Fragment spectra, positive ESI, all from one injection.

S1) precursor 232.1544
72.044:65 "C3H6NO+",
95.086:39 "C7H11+",
105.033:86 "C7H5O+",
118.050:100 "C4H8NO3+",
167.951:71,
172.133:46 "C9H18NO2+ (loss of C2H4O2)",
174.128:54,
179.107:41 "C11H15O2+ (loss of 2 H2O + NH3)",
208.956:46,
215.978:67
What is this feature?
Ion formula C11H22NO4+; adduct and structure open. Estimated probability 0.93. Eluted at 1.8 min.

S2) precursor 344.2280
87.044:12 "C4H7O2+",
89.060:100 "C4H9O2+ (piece *CCOCCO)",
105.033:6 "C7H5O+",
133.086:69 "C6H13O3+ (piece *CCOCCOCCO)",
163.075:10 "C10H11O2+",
175.096:6 "C8H15O4+",
177.112:19 "C8H17O4+ (piece *CCOCCOCCOCCO)",
193.049:4,
327.201:52 "C14H31O8+ (loss of NH3)",
328.204:4
Which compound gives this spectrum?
[M+NH4]+ of C14H30O8: heptaethylene glycol, OCCOCCOCCOCCOCCOCCOCCO. Likely class: Organooxygen compounds. Estimated probability 0.95. Eluted at 1.8 min.
Possible structures for C14H30O8 [M+NH4]+ (probability): heptaethylene glycol, OCCOCCOCCOCCOCCOCCOCCO (0.95) | not listed (0.05)

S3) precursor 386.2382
87.044:26 "C4H7O2+",
89.060:61 "C4H9O2+",
103.039:96 "C4H7O3+",
133.086:63 "C6H13O3+",
147.065:17 "C6H11O4+",
177.112:16 "C8H17O4+",
235.118:15,
323.170:12 "C14H27O8+ (loss of C2H9NO)",
341.180:100 "C14H29O9+ (loss of C2H7N)",
386.238:43 "precursor"
What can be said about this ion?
C16H36NO9+; most likely C16H32O9 as [M+NH4]+. No structure assigned. Estimated probability 0.97. Eluted at 1.8 min.
Possible structures for C16H32O9 [M+NH4]+ (probability): CCOC(=O)COCCOCCOCCOCCOCCOCCO (0.14) | not listed (0.86)

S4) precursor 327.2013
87.044:4 "C4H7O2+",
89.060:100 "C4H9O2+",
103.039:7 "C4H7O3+",
133.086:58 "C6H13O3+",
177.112:15 "C8H17O4+",
283.175:14 "C12H27O7+ (loss of C2H4O)",
327.204:11 "precursor"
Annotation?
Ion formula C14H31O8+; adduct and structure open. Likely class: Organooxygen compounds. Estimated probability 1.00. Eluted at 1.8 min.

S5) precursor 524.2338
133.049:5 "C5H9O4+",
153.055:11 "C8H9O3+",
167.071:7 "C9H11O3+",
185.081:100 "C9H13O4+",
186.084:4,
195.101:51 "C11H15O3+",
209.081:13 "C11H13O4+",
213.112:9 "C11H17O4+",
227.092:5 "C11H15O5+",
281.102:9 "C14H17O6+"
Which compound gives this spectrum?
C22H38NO13+; most likely C22H34O13 as [M+NH4]+. No structure assigned. Likely class: Organooxygen compounds. Estimated probability 0.98. Eluted at 1.8 min.

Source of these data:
Source given for the study: built environment
Acquired on: Q Exactive
Sample metadata: method: C18 positive ESI Q Exactive Plus; extract: 50% ethanol; setting: research building; material: linoleum surface swab; surface location: floor_Lab
Dataset: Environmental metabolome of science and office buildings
Keywords: built environment
